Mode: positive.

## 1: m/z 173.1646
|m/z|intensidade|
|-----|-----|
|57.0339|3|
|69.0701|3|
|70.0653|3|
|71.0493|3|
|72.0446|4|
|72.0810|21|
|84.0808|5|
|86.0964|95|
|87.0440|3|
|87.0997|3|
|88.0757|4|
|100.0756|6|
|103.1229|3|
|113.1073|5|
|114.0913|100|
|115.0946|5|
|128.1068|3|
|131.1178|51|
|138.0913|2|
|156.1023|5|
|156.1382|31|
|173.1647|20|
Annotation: The ion is C9H21N2O+. Estimated probability 1.00. Retention time: 0.5 min.
Peak formulas, by exact mass: 173.1647: C9H21N2O+ (precursor); 156.1382: C9H18NO+ (NH3 lost); 131.1178: C6H15N2O+ (C3H6 lost); 114.0913: C6H12NO+ (C3H9N lost); 113.1073: C6H13N2+ (C3H8O lost); 100.0756: C5H10NO+ (C4H11N lost); 86.0964: C5H12N+ (C4H9NO lost); 84.0808: C5H10N+ (C4H11NO lost); 72.0810: C4H10N+ (C5H11NO lost); 72.0446: C3H6NO+ (C6H15N lost)

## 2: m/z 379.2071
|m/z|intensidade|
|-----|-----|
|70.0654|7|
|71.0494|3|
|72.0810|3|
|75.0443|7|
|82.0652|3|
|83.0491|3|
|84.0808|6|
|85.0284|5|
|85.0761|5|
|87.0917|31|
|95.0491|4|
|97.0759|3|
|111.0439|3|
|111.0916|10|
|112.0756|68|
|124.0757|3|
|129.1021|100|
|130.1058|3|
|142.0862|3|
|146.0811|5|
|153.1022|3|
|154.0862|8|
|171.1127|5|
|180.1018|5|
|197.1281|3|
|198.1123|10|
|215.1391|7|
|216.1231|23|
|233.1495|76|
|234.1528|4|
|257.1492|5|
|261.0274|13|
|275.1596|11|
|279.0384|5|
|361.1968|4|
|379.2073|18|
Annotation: Ion C16H31N2O8+, likely [M+H]+ of C16H30N2O8; structure open. Estimated probability 0.95. Retention time: 0.4 min.
Peak formulas, by exact mass: 379.2073: C16H31N2O8+ (precursor); 275.1596: C12H23N2O5+ (C4H8O3 lost); 257.1492: C12H21N2O4+ (C4H10O4 lost); 233.1495: C10H21N2O4+ (C6H10O4 lost); 216.1231: C10H18NO4+ (C6H13NO4 lost); 215.1391: C10H19N2O3+ (C6H12O5 lost); 198.1123: C10H16NO3+ (C6H15NO5 lost); 180.1018: C10H14NO2+ (C6H17NO6 lost); 171.1127: C8H15N2O2+; 154.0862: C8H12NO2+; 146.0811: C6H12NO3+; 129.1021: C6H13N2O+; 112.0756: C6H10NO+; 111.0916: C6H11N2+; 95.0491: C6H7O+; 87.0917: C4H11N2+; 85.0761: C4H9N2+; 85.0284: C4H5O2+; 84.0808: C5H10N+; 75.0443: C3H7O2+; 70.0654: C4H8N+
Ranked candidates for C16H30N2O8 [M+H]+: CC1OC(N2CCN(C3OC(C)C(O)C(O)C3O)CC2)C(O)C(O)C1O 7%; CC1OC(NCC=CCNC2OC(C)C(O)C(O)C2O)C(O)C(O)C1O (in silico) 4%; something else 89%

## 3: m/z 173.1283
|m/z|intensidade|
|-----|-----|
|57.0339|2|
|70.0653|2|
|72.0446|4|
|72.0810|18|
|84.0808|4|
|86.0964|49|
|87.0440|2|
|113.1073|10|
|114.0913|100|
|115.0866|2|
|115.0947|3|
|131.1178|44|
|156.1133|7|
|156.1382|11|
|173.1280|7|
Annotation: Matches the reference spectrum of N-(4-acetamidobutyl)acetamide. Formula C8H16N2O2, ion [M+H]+, structure CC(=O)NCCCCNC(C)=O. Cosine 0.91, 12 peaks. Retention time: 0.4 min.
Peak formulas, by exact mass: 173.1280: C8H17N2O2+ (precursor); 131.1178: C6H15N2O+ (C2H2O lost); 114.0913: C6H12NO+ (*CCCCNC(C)=O); 113.1073: C6H13N2+ (C2H4O2 lost); 86.0964: C5H12N+ (C3H5NO2 lost); 84.0808: C5H10N+ (C3H7NO2 lost); 72.0810: C4H10N+ (C4H7NO2 lost); 72.0446: C3H6NO+ (C5H11NO lost); 70.0653: C4H8N+ (C4H9NO2 lost)

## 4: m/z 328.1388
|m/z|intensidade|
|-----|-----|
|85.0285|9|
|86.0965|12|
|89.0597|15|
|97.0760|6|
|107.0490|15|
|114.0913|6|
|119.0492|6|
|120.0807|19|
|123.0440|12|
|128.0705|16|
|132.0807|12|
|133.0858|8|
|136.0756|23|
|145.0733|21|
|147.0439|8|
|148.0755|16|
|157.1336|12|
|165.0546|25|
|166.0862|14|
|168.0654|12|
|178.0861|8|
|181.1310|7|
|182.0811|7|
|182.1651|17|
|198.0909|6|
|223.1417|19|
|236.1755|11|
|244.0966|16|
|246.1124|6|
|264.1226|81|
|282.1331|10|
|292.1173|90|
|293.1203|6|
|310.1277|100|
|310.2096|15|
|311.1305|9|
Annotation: Ion C15H22NO7+, likely [M+H]+ of C15H21NO7; structure open. Estimated probability 0.95. Retention time: 0.4 min.
Peak formulas, by exact mass: 310.1277: C15H20NO6+ (H2O lost); 292.1173: C15H18NO5+ (2 H2O lost); 282.1331: C14H20NO5+ (CH2O2 lost); 264.1226: C14H18NO4+ (CH2O2 + H2O lost); 246.1124: C14H16NO3+ (CH6O4 lost); 244.0966: C14H14NO3+ (CH8O4 lost); 198.0909: C13H12NO+ (C2H10O6 lost); 182.0811: C9H12NO3+ (C6H10O4 lost); 178.0861: C10H12NO2+ (C5H10O5 lost); 168.0654: C8H10NO3+ (C7H12O4 lost); 166.0862: C9H12NO2+ (C6H10O5 lost); 165.0546: C9H9O3+ (C6H13NO4 lost); 148.0755: C9H10NO+ (C6H12O6 lost); 147.0439: C9H7O2+ (C6H15NO5 lost); 136.0756: C8H10NO+ (C7H12O6 lost); 132.0807: C9H10N+ (C6H12O7 lost); 128.0705: C6H10NO2+; 123.0440: C7H7O2+; 120.0807: C8H10N+; 119.0492: C8H7O+; 114.0913: C6H12NO+; 107.0490: C7H7O+; 89.0597: C4H9O2+; 86.0965: C5H12N+; 85.0285: C4H5O2+

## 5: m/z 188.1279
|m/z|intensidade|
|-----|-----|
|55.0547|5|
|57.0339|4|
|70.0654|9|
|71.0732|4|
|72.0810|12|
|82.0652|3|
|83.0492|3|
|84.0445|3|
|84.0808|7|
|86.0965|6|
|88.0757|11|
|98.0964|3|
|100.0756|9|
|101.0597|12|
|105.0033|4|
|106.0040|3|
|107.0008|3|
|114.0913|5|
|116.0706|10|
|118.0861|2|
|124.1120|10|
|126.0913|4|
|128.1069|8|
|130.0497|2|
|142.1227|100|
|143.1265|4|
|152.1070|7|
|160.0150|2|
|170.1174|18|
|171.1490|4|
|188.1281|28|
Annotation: The ion is C9H18NO3+. Estimated probability 1.00. Retention time: 0.4 min.
Peak formulas, by exact mass: 188.1281: C9H18NO3+ (precursor); 170.1174: C9H16NO2+ (H2O lost); 152.1070: C9H14NO+ (2 H2O lost); 142.1227: C8H16NO+ (CH2O2 lost); 128.1069: C7H14NO+ (C2H4O2 lost); 124.1120: C8H14N+ (CH2O2 + H2O lost); 116.0706: C5H10NO2+ (C4H8O lost); 114.0913: C6H12NO+ (C3H6O2 lost); 101.0597: C5H9O2+ (C4H9NO lost); 100.0756: C5H10NO+ (C4H8O2 lost); 88.0757: C4H10NO+ (C5H8O2 lost); 86.0965: C5H12N+ (C4H6O3 lost); 84.0808: C5H10N+ (C4H8O3 lost); 72.0810: C4H10N+ (C5H8O3 lost); 70.0654: C4H8N+ (C5H10O3 lost); 55.0547: C4H7+ (C5H11NO3 lost)

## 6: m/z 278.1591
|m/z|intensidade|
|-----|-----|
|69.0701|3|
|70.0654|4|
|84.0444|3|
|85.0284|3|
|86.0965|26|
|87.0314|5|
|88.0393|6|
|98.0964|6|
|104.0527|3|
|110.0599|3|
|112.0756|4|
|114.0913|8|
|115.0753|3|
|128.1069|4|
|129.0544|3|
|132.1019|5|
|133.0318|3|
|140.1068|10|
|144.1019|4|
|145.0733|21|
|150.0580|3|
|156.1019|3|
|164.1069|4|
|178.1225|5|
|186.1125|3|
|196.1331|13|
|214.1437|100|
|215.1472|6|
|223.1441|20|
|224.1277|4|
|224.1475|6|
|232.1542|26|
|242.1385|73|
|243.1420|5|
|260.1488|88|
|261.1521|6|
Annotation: Ion C12H24NO6+, likely [M+H]+ of C12H23NO6; structure open. Estimated probability 0.97. Retention time: 0.4 min.
Peak formulas, by exact mass: 260.1488: C12H22NO5+ (H2O lost); 242.1385: C12H20NO4+ (2 H2O lost); 232.1542: C11H22NO4+ (CH2O2 lost); 224.1277: C12H18NO3+ (3 H2O lost); 214.1437: C11H20NO3+ (CH2O2 + H2O lost); 196.1331: C11H18NO2+ (CH6O4 lost); 178.1225: C11H16NO+ (CH8O5 lost); 140.1068: C8H14NO+ (C4H10O5 lost); 132.1019: C6H14NO2+ (C6H10O4 lost); 114.0913: C6H12NO+ (C6H12O5 lost); 112.0756: C6H10NO+ (C6H14O5 lost); 98.0964: C6H12N+ (C6H12O6 lost); 88.0393: C3H6NO2+ (C9H18O4 lost); 86.0965: C5H12N+ (C7H12O6 lost); 70.0654: C4H8N+

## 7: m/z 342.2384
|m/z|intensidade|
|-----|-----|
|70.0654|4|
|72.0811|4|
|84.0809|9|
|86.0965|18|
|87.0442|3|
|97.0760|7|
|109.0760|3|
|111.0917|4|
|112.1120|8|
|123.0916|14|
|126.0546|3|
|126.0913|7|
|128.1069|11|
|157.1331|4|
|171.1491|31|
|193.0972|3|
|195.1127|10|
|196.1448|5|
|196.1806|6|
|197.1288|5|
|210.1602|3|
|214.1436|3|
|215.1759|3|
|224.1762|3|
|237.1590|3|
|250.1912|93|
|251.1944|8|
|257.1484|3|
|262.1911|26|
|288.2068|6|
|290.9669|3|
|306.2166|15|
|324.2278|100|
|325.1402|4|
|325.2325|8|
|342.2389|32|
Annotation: Ion C17H32N3O4+, likely [M+H]+ of C17H31N3O4; structure open. Estimated probability 0.84. Retention time: 0.5 min.
Peak formulas, by exact mass: 342.2389: C17H32N3O4+ (precursor); 324.2278: C17H30N3O3+ (H2O lost); 306.2166: C17H28N3O2+ (2 H2O lost); 288.2068: C17H26N3O+ (3 H2O lost); 262.1911: C15H24N3O+ (C2H8O3 lost); 250.1912: C14H24N3O+ (C3H8O3 lost); 197.1288: C10H17N2O2+ (C7H15NO2 lost); 196.1806: C11H22N3+ (C6H10O4 lost); 196.1448: C10H18N3O+ (C7H14O3 lost); 195.1127: C10H15N2O2+ (C7H17NO2 lost); 171.1491: C9H19N2O+ (C8H13NO3 lost); 128.1069: C7H14NO+; 126.0913: C7H12NO+; 123.0916: C7H11N2+; 112.1120: C7H14N+; 111.0917: C6H11N2+; 97.0760: C5H9N2+; 86.0965: C5H12N+; 84.0809: C5H10N+; 72.0811: C4H10N+; 70.0654: C4H8N+

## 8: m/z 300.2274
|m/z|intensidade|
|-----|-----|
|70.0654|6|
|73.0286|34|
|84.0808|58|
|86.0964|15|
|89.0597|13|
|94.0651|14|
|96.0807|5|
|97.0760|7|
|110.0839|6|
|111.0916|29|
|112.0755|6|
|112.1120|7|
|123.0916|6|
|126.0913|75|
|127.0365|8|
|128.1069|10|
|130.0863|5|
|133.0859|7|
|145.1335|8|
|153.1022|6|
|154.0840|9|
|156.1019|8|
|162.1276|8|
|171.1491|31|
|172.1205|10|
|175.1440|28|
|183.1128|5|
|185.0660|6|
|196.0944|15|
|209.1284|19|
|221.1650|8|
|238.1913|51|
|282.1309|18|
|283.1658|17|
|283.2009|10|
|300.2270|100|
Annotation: Formula C15H29N3O3 ([M+H]+), rings plus double bonds: 3. No structure assigned. Retention time: 0.4 min.
Peak formulas, by exact mass: 300.2270: C15H30N3O3+ (precursor); 283.2009: C15H27N2O3+ (NH3 lost); 238.1913: C13H24N3O+ (C2H6O2 lost); 221.1650: C13H21N2O+ (C2H9NO2 lost); 183.1128: C9H15N2O2+ (C6H15NO lost); 175.1440: C8H19N2O2+ (C7H11NO lost); 171.1491: C9H19N2O+ (C6H11NO2 lost); 162.1276: C11H16N+ (C4H14N2O3 lost); 156.1019: C8H14NO2+ (C7H16N2O lost); 153.1022: C8H13N2O+ (C7H17NO2 lost); 145.1335: C7H17N2O+ (C8H13NO2 lost); 130.0863: C6H12NO2+ (C9H18N2O lost); 128.1069: C7H14NO+ (C8H16N2O2 lost); 126.0913: C7H12NO+ (C8H18N2O2 lost); 123.0916: C7H11N2+ (C8H19NO3 lost); 112.1120: C7H14N+ (C8H16N2O3 lost); 112.0755: C6H10NO+ (C9H20N2O2 lost); 111.0916: C6H11N2+ (C9H19NO3 lost); 97.0760: C5H9N2+; 96.0807: C6H10N+; 94.0651: C6H8N+; 86.0964: C5H12N+; 84.0808: C5H10N+; 73.0286: C3H5O2+; 70.0654: C4H8N+

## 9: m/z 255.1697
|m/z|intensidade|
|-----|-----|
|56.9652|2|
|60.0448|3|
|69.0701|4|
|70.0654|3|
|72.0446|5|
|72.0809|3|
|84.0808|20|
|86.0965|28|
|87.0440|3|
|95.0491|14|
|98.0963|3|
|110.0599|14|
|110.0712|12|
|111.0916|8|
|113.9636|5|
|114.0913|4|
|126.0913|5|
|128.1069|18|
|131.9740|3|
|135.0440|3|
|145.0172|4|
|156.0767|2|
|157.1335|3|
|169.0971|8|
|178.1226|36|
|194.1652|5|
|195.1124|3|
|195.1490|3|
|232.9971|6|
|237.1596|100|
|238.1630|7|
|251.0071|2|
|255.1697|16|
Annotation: Ion C13H23N2O3+, likely [M+H]+ of C13H22N2O3; structure open. Estimated probability 0.95. Retention time: 0.4 min.
Peak formulas, by exact mass: 255.1697: C13H23N2O3+ (precursor); 237.1596: C13H21N2O2+ (H2O lost); 178.1226: C11H16NO+ (C2H7NO2 lost); 169.0971: C8H13N2O2+ (C5H10O lost); 128.1069: C7H14NO+ (C6H9NO2 lost); 126.0913: C7H12NO+ (C6H11NO2 lost); 114.0913: C6H12NO+ (C7H11NO2 lost); 111.0916: C6H11N2+ (C7H12O3 lost); 110.0599: C6H8NO+ (C7H15NO2 lost); 95.0491: C6H7O+ (C7H16N2O2 lost); 86.0965: C5H12N+ (C8H11NO3 lost); 84.0808: C5H10N+ (C8H13NO3 lost); 72.0446: C3H6NO+ (C10H17NO2 lost); 69.0701: C5H9+ (C8H14N2O3 lost)
Ranked candidates for C13H22N2O3 [M+H]+: CC(=O)NCCCCCNCc1ccc(CO)o1 (in silico) 15%; something else 85%

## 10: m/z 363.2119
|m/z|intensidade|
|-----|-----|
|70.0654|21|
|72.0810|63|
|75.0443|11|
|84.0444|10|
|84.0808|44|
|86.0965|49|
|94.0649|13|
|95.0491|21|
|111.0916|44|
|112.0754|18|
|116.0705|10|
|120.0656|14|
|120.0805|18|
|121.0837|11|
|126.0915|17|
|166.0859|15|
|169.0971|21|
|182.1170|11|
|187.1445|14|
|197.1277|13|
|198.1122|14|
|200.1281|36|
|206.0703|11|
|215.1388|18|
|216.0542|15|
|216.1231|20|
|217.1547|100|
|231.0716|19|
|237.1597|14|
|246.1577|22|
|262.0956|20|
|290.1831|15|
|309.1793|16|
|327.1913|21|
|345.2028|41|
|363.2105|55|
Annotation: Ion formula probably C16H31N2O7+. Estimated probability 0.50. Retention time: 0.5 min.
Peak formulas, by exact mass: 363.2105: C16H31N2O7+ (precursor); 345.2028: C16H29N2O6+ (H2O lost); 327.1913: C16H27N2O5+ (2 H2O lost); 237.1597: C13H21N2O2+ (C3H10O5 lost); 217.1547: C10H21N2O3+ (C6H10O4 lost); 216.1231: C10H18NO4+ (C6H13NO3 lost); 215.1388: C10H19N2O3+ (C6H12O4 lost); 200.1281: C10H18NO3+ (C6H13NO4 lost); 198.1122: C10H16NO3+ (C6H15NO4 lost); 197.1277: C10H17N2O2+ (C6H14O5 lost); 187.1445: C9H19N2O2+ (C7H12O5 lost); 182.1170: C10H16NO2+ (C6H15NO5 lost); 169.0971: C8H13N2O2+ (C8H18O5 lost); 166.0859: C9H12NO2+ (C7H19NO5 lost); 126.0915: C7H12NO+; 120.0805: C8H10N+; 120.0656: C4H10NO3+; 116.0705: C5H10NO2+; 112.0754: C6H10NO+; 111.0916: C6H11N2+; 95.0491: C6H7O+; 94.0649: C6H8N+; 86.0965: C5H12N+; 84.0808: C5H10N+; 84.0444: C4H6NO+; 75.0443: C3H7O2+; 72.0810: C4H10N+; 70.0654: C4H8N+

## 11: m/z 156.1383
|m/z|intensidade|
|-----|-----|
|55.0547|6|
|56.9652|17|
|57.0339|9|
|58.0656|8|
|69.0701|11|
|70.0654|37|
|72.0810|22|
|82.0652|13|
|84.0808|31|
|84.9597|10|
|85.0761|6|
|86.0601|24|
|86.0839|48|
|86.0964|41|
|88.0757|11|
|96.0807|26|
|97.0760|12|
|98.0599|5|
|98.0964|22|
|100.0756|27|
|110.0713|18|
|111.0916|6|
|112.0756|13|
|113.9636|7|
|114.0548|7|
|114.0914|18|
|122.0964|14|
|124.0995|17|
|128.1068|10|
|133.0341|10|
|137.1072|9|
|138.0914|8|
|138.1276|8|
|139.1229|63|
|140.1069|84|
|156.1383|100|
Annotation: The ion is C9H18NO+. May be an in-source fragment. Estimated probability 0.97. Retention time: 0.5 min.
Peak formulas, by exact mass: 156.1383: C9H18NO+ (precursor); 140.1069: C8H14NO+ (CH4 lost); 138.1276: C9H16N+ (H2O lost); 128.1068: C7H14NO+ (C2H4 lost); 122.0964: C8H12N+ (CH6O lost); 114.0914: C6H12NO+ (C3H6 lost); 112.0756: C6H10NO+ (C3H8 lost); 100.0756: C5H10NO+ (C4H8 lost); 98.0964: C6H12N+ (C3H6O lost); 98.0599: C5H8NO+ (C4H10 lost); 96.0807: C6H10N+ (C3H8O lost); 88.0757: C4H10NO+ (C5H8 lost); 86.0964: C5H12N+ (C4H6O lost); 86.0601: C4H8NO+ (C5H10 lost); 84.0808: C5H10N+ (C4H8O lost); 82.0652: C5H8N+ (C4H10O lost); 72.0810: C4H10N+ (C5H8O lost); 70.0654: C4H8N+ (C5H10O lost); 69.0701: C5H9+ (C4H9NO lost); 58.0656: C3H8N+ (C6H10O lost); 57.0339: C3H5O+ (C6H13N lost); 55.0547: C4H7+ (C5H11NO lost)

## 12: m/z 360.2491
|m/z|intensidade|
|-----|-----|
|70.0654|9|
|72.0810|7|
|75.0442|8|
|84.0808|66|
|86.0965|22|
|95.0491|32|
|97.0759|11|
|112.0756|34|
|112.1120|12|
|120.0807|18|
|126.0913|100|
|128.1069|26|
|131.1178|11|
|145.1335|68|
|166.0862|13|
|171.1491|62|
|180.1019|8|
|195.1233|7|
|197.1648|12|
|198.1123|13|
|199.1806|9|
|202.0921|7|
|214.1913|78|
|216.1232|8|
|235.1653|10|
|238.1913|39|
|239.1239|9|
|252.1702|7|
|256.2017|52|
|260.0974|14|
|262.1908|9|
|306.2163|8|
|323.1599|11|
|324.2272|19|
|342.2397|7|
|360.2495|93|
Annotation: Ion formula probably C17H34N3O5+. Estimated probability 0.61. Retention time: 0.4 min.
Peak formulas, by exact mass: 360.2495: C17H34N3O5+ (precursor); 342.2397: C17H32N3O4+ (H2O lost); 324.2272: C17H30N3O3+ (2 H2O lost); 262.1908: C15H24N3O+ (C2H10O4 lost); 256.2017: C13H26N3O2+ (C4H8O3 lost); 238.1913: C13H24N3O+ (C4H10O4 lost); 235.1653: C10H23N2O4+ (C7H11NO lost); 216.1232: C10H18NO4+ (C7H16N2O lost); 214.1913: C11H24N3O+ (C6H10O4 lost); 199.1806: C11H23N2O+ (C6H11NO4 lost); 198.1123: C10H16NO3+ (C7H18N2O2 lost); 197.1648: C11H21N2O+ (C6H13NO4 lost); 195.1233: C8H19O5+ (C9H15N3 lost); 180.1019: C10H14NO2+ (C7H20N2O3 lost); 171.1491: C9H19N2O+ (C8H15NO4 lost); 166.0862: C9H12NO2+ (C8H22N2O3 lost); 145.1335: C7H17N2O+; 131.1178: C6H15N2O+; 128.1069: C7H14NO+; 126.0913: C7H12NO+; 120.0807: C8H10N+; 112.1120: C7H14N+; 112.0756: C6H10NO+; 97.0759: C5H9N2+; 95.0491: C6H7O+; 86.0965: C5H12N+; 84.0808: C5H10N+; 75.0442: C3H7O2+; 72.0810: C4H10N+; 70.0654: C4H8N+

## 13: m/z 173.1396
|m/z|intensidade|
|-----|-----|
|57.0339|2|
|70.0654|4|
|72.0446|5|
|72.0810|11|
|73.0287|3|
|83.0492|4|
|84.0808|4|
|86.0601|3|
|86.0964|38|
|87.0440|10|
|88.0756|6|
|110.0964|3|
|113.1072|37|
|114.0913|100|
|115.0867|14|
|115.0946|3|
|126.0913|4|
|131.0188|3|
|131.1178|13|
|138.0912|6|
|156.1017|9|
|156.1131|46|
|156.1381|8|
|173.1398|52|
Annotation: [M+H]+ of C7H16N4O. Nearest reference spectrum Acetylagmatine, CC(=O)NCCCCN=C(N)N; the fit is partial, so an isomer is as likely. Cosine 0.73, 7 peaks. Retention time: 0.4 min.
Peak formulas, by exact mass: 173.1398: C7H17N4O+ (precursor); 156.1131: C7H14N3O+ (NH3 lost); 131.1178: C6H15N2O+ (CH2N2 lost); 115.0867: C5H11N2O+ (C2H6N2 lost); 114.0913: C6H12NO+ (CH5N3 lost); 113.1072: C6H13N2+ (CH4N2O lost)

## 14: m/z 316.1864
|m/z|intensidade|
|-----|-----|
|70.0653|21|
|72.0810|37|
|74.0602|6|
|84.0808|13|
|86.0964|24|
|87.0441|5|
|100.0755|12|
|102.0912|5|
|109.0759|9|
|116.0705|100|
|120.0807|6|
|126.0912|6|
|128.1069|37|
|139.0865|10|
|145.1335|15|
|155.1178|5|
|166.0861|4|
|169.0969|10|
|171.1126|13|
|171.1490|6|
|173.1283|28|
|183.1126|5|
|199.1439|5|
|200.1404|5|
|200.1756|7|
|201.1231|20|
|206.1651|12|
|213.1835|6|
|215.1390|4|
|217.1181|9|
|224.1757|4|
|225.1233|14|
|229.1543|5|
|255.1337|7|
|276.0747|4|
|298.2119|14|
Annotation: Ion C14H26N3O5+, likely [M+H]+ of C14H25N3O5; structure open. Estimated probability 1.00. Retention time: 0.5 min.
Peak formulas, by exact mass: 255.1337: C12H19N2O4+ (C2H7NO lost); 229.1543: C11H21N2O3+ (C3H5NO2 lost); 225.1233: C11H17N2O3+ (C3H9NO2 lost); 224.1757: C12H22N3O+ (C2H4O4 lost); 217.1181: C9H17N2O4+ (C5H9NO lost); 215.1390: C10H19N2O3+ (C4H7NO2 lost); 206.1651: C12H20N3+ (C2H6O5 lost); 201.1231: C9H17N2O3+ (C5H9NO2 lost); 200.1756: C10H22N3O+ (C4H4O4 lost); 199.1439: C10H19N2O2+ (C4H7NO3 lost); 183.1126: C9H15N2O2+ (C5H11NO3 lost); 173.1283: C8H17N2O2+ (C6H9NO3 lost); 171.1490: C9H19N2O+ (C5H7NO4 lost); 171.1126: C8H15N2O2+ (C6H11NO3 lost); 169.0969: C8H13N2O2+ (C6H13NO3 lost); 166.0861: C9H12NO2+ (C5H14N2O3 lost); 155.1178: C8H15N2O+ (C6H11NO4 lost); 145.1335: C7H17N2O+ (C7H9NO4 lost); 139.0865: C7H11N2O+ (C7H15NO4 lost); 128.1069: C7H14NO+ (C7H12N2O4 lost); 126.0912: C7H12NO+ (C7H14N2O4 lost); 120.0807: C8H10N+ (C6H16N2O5 lost); 116.0705: C5H10NO2+; 109.0759: C6H9N2+; 102.0912: C5H12NO+; 100.0755: C5H10NO+; 87.0441: C4H7O2+; 86.0964: C5H12N+; 84.0808: C5H10N+; 74.0602: C3H8NO+; 72.0810: C4H10N+; 70.0653: C4H8N+
Ranked candidates for C14H25N3O5 [M+H]+: Val-Thr-Pro, CC(C)C(N)C(=O)NC(C(=O)N1CCCC1C(=O)O)C(C)O 8%; Thr-Val-Pro, CC(C)C(NC(=O)C(N)C(C)O)C(=O)N1CCCC1C(=O)O 5%; something else 87%

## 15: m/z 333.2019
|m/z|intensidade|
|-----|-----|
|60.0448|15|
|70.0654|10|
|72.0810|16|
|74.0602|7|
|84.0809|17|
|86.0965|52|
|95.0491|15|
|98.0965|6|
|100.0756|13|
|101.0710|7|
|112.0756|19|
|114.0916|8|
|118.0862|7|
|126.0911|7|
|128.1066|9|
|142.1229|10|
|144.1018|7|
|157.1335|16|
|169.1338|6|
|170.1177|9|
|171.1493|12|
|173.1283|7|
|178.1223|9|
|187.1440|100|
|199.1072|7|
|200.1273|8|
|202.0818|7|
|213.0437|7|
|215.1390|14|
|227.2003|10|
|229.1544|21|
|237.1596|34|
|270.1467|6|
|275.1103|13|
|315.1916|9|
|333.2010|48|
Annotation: Ion formula probably C15H29N2O6+. May be an in-source fragment. Estimated probability 0.61. Retention time: 0.5 min.
Peak formulas, by exact mass: 333.2010: C15H29N2O6+ (precursor); 315.1916: C15H27N2O5+ (H2O lost); 237.1596: C13H21N2O2+ (C2H8O4 lost); 229.1544: C11H21N2O3+ (C4H8O3 lost); 227.2003: C14H27O2+ (CH2N2O4 lost); 215.1390: C10H19N2O3+ (C5H10O3 lost); 200.1273: C10H18NO3+ (C5H11NO3 lost); 199.1072: C9H15N2O3+ (C6H14O3 lost); 187.1440: C9H19N2O2+ (C6H10O4 lost); 178.1223: C11H16NO+ (C4H13NO5 lost); 173.1283: C8H17N2O2+ (C7H12O4 lost); 171.1493: C9H19N2O+ (C6H10O5 lost); 170.1177: C9H16NO2+ (C6H13NO4 lost); 169.1338: C9H17N2O+ (C6H12O5 lost); 157.1335: C8H17N2O+ (C7H12O5 lost); 144.1018: C7H14NO2+ (C8H15NO4 lost); 142.1229: C8H16NO+ (C7H13NO5 lost); 128.1066: C7H14NO+; 126.0911: C7H12NO+; 118.0862: C5H12NO2+; 114.0916: C6H12NO+; 112.0756: C6H10NO+; 101.0710: C4H9N2O+; 100.0756: C5H10NO+; 98.0965: C6H12N+; 95.0491: C6H7O+; 86.0965: C5H12N+; 84.0809: C5H10N+; 74.0602: C3H8NO+; 72.0810: C4H10N+; 70.0654: C4H8N+; 60.0448: C2H6NO+

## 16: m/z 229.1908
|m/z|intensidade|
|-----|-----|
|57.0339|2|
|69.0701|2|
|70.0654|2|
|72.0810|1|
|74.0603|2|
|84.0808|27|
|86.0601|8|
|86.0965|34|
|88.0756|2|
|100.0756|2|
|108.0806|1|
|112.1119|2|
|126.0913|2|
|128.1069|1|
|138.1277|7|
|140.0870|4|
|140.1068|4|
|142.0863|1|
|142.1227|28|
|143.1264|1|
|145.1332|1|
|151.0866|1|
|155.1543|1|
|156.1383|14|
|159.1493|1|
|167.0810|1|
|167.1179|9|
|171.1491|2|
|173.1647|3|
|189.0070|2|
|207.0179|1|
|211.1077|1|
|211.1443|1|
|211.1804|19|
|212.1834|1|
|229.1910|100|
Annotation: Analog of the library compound (CCCC(=O)NCCCCCNC(C)=O); mass difference +14.0157, +CH2. That gives C12H24N2O2 ([M+H]+). Most simply one more CH2 (methylated form or homolog), position undetermined. The link is tentative. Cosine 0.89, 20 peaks. Retention time: 0.5 min.
Peak formulas, by exact mass: 229.1910: C12H25N2O2+ (precursor); 211.1804: C12H23N2O+ (H2O lost); 173.1647: C9H21N2O+ (C3H4O lost); 167.1179: C9H15N2O+ (C3H10O lost); 159.1493: C8H19N2O+ (C4H6O lost); 156.1383: C9H18NO+ (C3H7NO lost); 145.1332: C7H17N2O+ (C5H8O lost); 142.1227: C8H16NO+ (C4H9NO lost); 140.1068: C8H14NO+ (C4H11NO lost); 138.1277: C9H16N+ (C3H9NO2 lost); 128.1069: C7H14NO+ (C5H11NO lost); 126.0913: C7H12NO+ (C5H13NO lost); 88.0756: C4H10NO+ (C8H15NO lost); 86.0965: C5H12N+ (C7H13NO2 lost); 86.0601: C4H8NO+ (C8H17NO lost); 84.0808: C5H10N+ (C7H15NO2 lost); 74.0603: C3H8NO+ (C9H17NO lost); 72.0810: C4H10N+ (C8H15NO2 lost); 70.0654: C4H8N+ (C8H17NO2 lost); 69.0701: C5H9+ (C7H16N2O2 lost)

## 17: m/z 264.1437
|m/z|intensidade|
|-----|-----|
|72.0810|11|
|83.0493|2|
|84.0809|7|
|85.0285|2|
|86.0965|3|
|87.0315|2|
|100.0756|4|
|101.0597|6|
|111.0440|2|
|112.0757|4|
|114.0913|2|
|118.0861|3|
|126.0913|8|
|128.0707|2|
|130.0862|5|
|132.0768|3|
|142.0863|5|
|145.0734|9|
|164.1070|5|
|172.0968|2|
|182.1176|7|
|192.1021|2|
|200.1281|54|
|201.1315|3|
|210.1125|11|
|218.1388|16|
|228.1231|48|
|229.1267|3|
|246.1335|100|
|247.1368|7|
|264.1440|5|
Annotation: Ion C11H22NO6+, likely [M+H]+ of C11H21NO6; structure open. Estimated probability 0.95. Retention time: 0.4 min.
Peak formulas, by exact mass: 264.1440: C11H22NO6+ (precursor); 246.1335: C11H20NO5+ (H2O lost); 228.1231: C11H18NO4+ (2 H2O lost); 218.1388: C10H20NO4+ (CH2O2 lost); 210.1125: C11H16NO3+ (3 H2O lost); 200.1281: C10H18NO3+ (CH2O2 + H2O lost); 182.1176: C10H16NO2+ (CH6O4 lost); 164.1070: C10H14NO+ (CH8O5 lost); 142.0863: C7H12NO2+ (C4H10O4 lost); 130.0862: C6H12NO2+ (C5H10O4 lost); 126.0913: C7H12NO+ (C4H10O5 lost); 101.0597: C5H9O2+ (C6H13NO4 lost); 84.0809: C5H10N+ (C6H12O6 lost); 72.0810: C4H10N+ (C7H12O6 lost)
Ranked candidates for C11H21NO6 [M+H]+: CC(C)CC(NCC(=O)C(O)C(O)CO)C(=O)O 19%; CC(C)CC(NCC1(O)OCC(O)C1O)C(=O)O (in silico) 11%; CCC(C)C(NCC(=O)C(O)C(O)CO)C(=O)O 4%; something else 66%

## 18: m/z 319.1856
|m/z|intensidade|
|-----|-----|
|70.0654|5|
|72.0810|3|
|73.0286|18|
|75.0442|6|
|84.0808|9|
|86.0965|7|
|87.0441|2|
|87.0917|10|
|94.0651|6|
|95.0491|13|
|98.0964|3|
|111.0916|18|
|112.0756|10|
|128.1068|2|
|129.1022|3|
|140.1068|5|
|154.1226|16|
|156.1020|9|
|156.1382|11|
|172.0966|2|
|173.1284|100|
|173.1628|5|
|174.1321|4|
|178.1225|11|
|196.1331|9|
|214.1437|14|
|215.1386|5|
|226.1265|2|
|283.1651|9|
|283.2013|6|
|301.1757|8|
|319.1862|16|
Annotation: Ion formula probably C14H27N2O6+. Estimated probability 0.65. Retention time: 0.4 min.
Peak formulas, by exact mass: 319.1862: C14H27N2O6+ (precursor); 301.1757: C14H25N2O5+ (H2O lost); 283.1651: C14H23N2O4+ (2 H2O lost); 215.1386: C10H19N2O3+ (C4H8O3 lost); 214.1437: C11H20NO3+ (C3H7NO3 lost); 196.1331: C11H18NO2+ (C3H9NO4 lost); 178.1225: C11H16NO+ (C3H11NO5 lost); 173.1284: C8H17N2O2+ (C6H10O4 lost); 156.1382: C9H18NO+ (C5H9NO5 lost); 156.1020: C8H14NO2+ (C6H13NO4 lost); 154.1226: C9H16NO+ (C5H11NO5 lost); 140.1068: C8H14NO+ (C6H13NO5 lost); 112.0756: C6H10NO+; 111.0916: C6H11N2+; 95.0491: C6H7O+; 94.0651: C6H8N+; 87.0917: C4H11N2+; 86.0965: C5H12N+; 84.0808: C5H10N+; 75.0442: C3H7O2+; 73.0286: C3H5O2+; 70.0654: C4H8N+

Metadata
Organism or sample type: Homo sapiens
Mass spectrometer: Q Exactive
Study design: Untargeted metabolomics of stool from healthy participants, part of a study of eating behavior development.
Extract: ethanol-water (9:1)
Clinical group: healthy
Material: stool
Method: C18 RP-UHPLC, Q Exactive, positive mode
Project: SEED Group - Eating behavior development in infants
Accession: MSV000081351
